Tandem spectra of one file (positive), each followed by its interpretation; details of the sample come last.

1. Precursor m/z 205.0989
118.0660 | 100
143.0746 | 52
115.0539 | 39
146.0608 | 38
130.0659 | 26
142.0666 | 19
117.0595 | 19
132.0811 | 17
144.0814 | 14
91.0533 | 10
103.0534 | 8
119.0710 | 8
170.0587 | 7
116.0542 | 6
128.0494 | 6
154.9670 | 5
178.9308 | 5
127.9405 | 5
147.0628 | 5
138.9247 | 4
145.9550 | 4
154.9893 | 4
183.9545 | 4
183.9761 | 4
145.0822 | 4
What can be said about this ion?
C11H13N2O2+; most likely C11H12N2O2 as [M+H]+. No structure assigned. Retention time: 1.3 min.
Candidates for C11H12N2O2 [M+H]+, with the chance of each: Tryptophan, NC(Cc1c[nH]c2ccccc12)C(=O)O (0.30) | other (0.70)
Annotated peaks: 115.0539 C9H7+ loss of C2H6N2O2 | 118.0660 C8H8N+ loss of C3H5NO2 | 128.0494 C9H6N+ loss of C2H7NO2 | 130.0659 C9H8N+ loss of C2H5NO2 | 132.0811 C9H10N+ loss of C2H3NO2 | 142.0666 C10H8N+ loss of CH5NO2 | 143.0746 C10H9N+• | 144.0814 C10H10N+ loss of CH3NO2 | 146.0608 C9H8NO+ loss of C2H5NO

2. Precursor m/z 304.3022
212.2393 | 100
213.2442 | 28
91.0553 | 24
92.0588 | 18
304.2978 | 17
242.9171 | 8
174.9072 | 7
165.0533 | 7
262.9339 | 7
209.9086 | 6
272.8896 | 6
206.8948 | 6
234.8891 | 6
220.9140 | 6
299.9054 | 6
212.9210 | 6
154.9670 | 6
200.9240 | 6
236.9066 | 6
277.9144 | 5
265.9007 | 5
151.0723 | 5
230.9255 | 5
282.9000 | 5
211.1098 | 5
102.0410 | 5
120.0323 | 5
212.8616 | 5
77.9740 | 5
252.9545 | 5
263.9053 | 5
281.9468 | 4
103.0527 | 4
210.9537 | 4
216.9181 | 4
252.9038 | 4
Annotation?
The ion is C21H38N+. Class: Benzene and substituted derivatives. Retention time: 6.1 min.
Annotated peaks: 91.0553 C7H7+ | 212.2393 C14H30N+ loss of C7H8

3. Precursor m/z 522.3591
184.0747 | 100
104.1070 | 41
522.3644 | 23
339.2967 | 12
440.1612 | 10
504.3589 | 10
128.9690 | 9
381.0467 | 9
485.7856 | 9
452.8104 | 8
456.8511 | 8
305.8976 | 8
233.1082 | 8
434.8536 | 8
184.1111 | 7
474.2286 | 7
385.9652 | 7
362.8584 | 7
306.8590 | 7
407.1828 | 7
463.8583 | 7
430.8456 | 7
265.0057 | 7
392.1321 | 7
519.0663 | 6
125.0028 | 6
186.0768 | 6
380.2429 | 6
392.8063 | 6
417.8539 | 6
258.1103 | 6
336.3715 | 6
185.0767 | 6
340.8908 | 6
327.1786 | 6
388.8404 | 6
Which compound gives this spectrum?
[M+H]+ of LPC 18:1, C26H52NO7P (rule-based lipid annotation). The chain is known only by its carbons and double bonds. Retention time: 6.4 min.
Annotated peaks: 104.1070 C5H14NO+ | 184.0747 C5H15NO4P+ | 184.1111 C6H19NO3P+ | 258.1103 C8H21NO6P+

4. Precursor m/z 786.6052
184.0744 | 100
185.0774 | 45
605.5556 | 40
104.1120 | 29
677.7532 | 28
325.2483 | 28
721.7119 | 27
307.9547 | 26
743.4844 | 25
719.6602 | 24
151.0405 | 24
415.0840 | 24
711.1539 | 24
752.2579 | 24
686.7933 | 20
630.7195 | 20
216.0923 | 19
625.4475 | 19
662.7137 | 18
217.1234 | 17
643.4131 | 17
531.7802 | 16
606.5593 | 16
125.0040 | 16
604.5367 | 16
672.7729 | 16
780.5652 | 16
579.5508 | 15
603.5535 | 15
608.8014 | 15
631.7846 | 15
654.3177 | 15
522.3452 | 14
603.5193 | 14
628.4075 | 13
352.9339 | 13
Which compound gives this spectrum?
Level 3: PC 36:2 | C44H84NO8P | [M+H]+. Retention time: 6.9 min.
Annotated peaks: 151.0405 C8H7O3+ | 184.0744 C5H15NO4P+ | 217.1234 C14H17O2+ | 579.5508 C41H71O+ | 605.5556 C39H73O4+ loss of C5H12NO4P | 625.4475 C35H64NO6P+•

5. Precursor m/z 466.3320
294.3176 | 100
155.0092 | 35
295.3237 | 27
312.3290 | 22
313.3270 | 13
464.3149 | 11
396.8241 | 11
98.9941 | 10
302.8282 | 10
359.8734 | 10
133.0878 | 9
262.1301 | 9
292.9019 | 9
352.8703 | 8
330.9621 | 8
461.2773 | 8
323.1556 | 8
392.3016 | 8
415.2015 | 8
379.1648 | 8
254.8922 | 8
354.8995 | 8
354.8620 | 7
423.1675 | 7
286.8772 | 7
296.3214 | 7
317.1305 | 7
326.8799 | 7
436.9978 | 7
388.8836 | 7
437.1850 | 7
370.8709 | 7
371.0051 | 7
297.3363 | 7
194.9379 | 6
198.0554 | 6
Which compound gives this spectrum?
The ion is C23H49NO6P+. Class: Glycerophospholipids. Retention time: 6.9 min.
Annotated peaks: 294.3176 C20H40N+ loss of C3H9O6P | 312.3290 C20H42NO+ loss of C3H7O5P

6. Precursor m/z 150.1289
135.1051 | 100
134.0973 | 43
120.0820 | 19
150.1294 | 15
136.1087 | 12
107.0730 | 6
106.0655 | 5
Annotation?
The ion is C10H16N+. Class: Pyridines and derivatives. Retention time: 7.1 min.
Annotated peaks: 106.0655 C7H8N+ loss of C3H8 | 120.0820 C8H10N+ loss of C2H6 | 134.0973 C9H12N+ loss of CH4 | 135.1051 C9H13N+• | 150.1294 precursor

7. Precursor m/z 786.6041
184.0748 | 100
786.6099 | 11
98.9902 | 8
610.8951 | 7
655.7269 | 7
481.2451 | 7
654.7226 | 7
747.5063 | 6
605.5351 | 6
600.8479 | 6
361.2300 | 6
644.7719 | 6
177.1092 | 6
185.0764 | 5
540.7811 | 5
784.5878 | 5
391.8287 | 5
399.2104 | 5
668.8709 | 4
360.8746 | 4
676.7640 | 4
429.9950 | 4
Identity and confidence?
phosphatidylcholine; PC 36:2; C44H84NO8P; [M+H]+. Retention time: 7.3 min.
Annotated peaks: 184.0748 C5H15NO4P+ | 399.2104 C24H32O3P+ | 786.6099 precursor

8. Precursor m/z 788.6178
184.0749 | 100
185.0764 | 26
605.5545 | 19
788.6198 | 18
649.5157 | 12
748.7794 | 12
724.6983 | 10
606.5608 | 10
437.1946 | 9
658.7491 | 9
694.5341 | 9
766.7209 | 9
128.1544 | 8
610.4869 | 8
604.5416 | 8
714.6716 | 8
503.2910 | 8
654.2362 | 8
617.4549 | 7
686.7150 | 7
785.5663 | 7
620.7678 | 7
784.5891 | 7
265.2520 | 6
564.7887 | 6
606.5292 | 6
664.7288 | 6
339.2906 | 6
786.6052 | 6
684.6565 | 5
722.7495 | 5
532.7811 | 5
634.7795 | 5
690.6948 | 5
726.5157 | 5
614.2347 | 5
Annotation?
[M+H]+ of PC 36:1, C44H86NO8P (rule-based lipid annotation). Retention time: 7.3 min.
Annotated peaks: 184.0749 C5H15NO4P+ | 339.2906 C21H39O3+ | 605.5545 C39H73O4+ loss of C5H14NO4P | 606.5292 C41H68NO2+ loss of C3H19O6P | 610.4869 C32H69NO7P+ loss of C12H18O | 617.4549 C34H66O7P+ loss of C10H21NO | 684.6565 C42H86NO5+ loss of C2HO3P | 788.6198 precursor

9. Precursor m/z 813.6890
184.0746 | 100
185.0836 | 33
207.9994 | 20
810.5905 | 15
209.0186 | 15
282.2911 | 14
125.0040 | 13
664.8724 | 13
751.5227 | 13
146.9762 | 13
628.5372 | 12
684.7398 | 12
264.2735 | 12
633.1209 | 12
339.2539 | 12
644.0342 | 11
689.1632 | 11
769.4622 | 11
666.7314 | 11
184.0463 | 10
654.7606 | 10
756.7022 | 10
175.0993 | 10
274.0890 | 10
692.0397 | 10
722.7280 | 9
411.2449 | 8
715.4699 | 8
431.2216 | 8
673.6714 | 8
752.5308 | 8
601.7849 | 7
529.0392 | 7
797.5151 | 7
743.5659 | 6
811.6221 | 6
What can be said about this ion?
Lipid: SM 42:2;O2 (C47H93N2O6P, [M+H]+). Retention time: 7.4 min.
Annotated peaks: 184.0746 C5H15NO4P+ | 185.0836 C12H11NO+•

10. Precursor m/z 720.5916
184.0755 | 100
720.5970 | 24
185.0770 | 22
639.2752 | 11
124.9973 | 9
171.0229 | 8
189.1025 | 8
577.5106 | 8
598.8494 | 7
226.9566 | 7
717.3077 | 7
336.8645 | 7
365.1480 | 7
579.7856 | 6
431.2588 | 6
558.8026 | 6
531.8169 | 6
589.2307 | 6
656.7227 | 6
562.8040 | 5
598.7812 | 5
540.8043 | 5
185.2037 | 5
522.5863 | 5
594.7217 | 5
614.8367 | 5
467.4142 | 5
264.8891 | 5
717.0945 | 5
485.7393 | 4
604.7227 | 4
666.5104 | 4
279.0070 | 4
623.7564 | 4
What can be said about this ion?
Lipid: PC O-32:0 (C40H82NO7P, [M+H]+). Retention time: 8.0 min.
Annotated peaks: 467.4142 C29H55O4+ | 720.5970 precursor

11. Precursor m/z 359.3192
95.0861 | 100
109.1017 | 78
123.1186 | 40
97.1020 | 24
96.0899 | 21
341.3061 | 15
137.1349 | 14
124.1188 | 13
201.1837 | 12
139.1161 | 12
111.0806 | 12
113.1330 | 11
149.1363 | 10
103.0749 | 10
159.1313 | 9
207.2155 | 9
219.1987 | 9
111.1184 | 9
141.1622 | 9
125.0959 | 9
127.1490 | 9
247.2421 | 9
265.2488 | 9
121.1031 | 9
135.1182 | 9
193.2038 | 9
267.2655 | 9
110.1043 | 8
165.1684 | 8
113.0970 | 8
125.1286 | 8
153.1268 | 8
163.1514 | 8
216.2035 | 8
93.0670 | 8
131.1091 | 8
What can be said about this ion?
The ion is C21H43O4+. Retention time: 8.4 min.
Annotated peaks: 95.0861 C7H11+ | 97.1020 C7H13+ | 103.0749 C5H11O2+ | 109.1017 C8H13+ | 111.0806 C7H11O+ | 113.0970 C7H13O+ | 113.1330 C8H17+ | 125.0959 C8H13O+ | 127.1490 C9H19+ | 135.1182 C10H15+ | 247.2421 C18H31+ loss of C3H12O4 | 341.3061 C21H41O3+ loss of H2O

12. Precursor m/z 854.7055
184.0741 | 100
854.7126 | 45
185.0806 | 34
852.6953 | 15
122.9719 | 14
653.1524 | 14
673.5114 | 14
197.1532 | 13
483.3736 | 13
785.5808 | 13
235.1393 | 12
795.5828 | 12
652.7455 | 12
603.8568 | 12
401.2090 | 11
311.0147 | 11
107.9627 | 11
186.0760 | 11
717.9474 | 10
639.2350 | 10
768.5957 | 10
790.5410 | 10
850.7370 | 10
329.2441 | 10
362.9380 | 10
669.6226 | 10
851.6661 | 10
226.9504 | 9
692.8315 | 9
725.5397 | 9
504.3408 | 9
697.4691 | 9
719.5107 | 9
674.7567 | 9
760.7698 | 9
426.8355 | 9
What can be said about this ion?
ether phosphatidylcholine; PC O-42:3; C50H96NO7P; [M+H]+. Retention time: 8.9 min.
Annotated peaks: 184.0741 C5H15NO4P+ | 401.2090 C20H34O6P+ | 669.6226 C45H81O3+ loss of C5H16NO4P | 674.7567 C47H96N+ loss of C3HO7P | 768.5957 C44H83NO7P+ loss of C6H14 | 854.7126 precursor

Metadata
Sample origin: Homo sapiens
Instrument: maXis
Preparation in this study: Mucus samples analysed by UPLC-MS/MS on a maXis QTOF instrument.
Material: sinus mucus
Dataset: CF sinusitis samples
MassIVE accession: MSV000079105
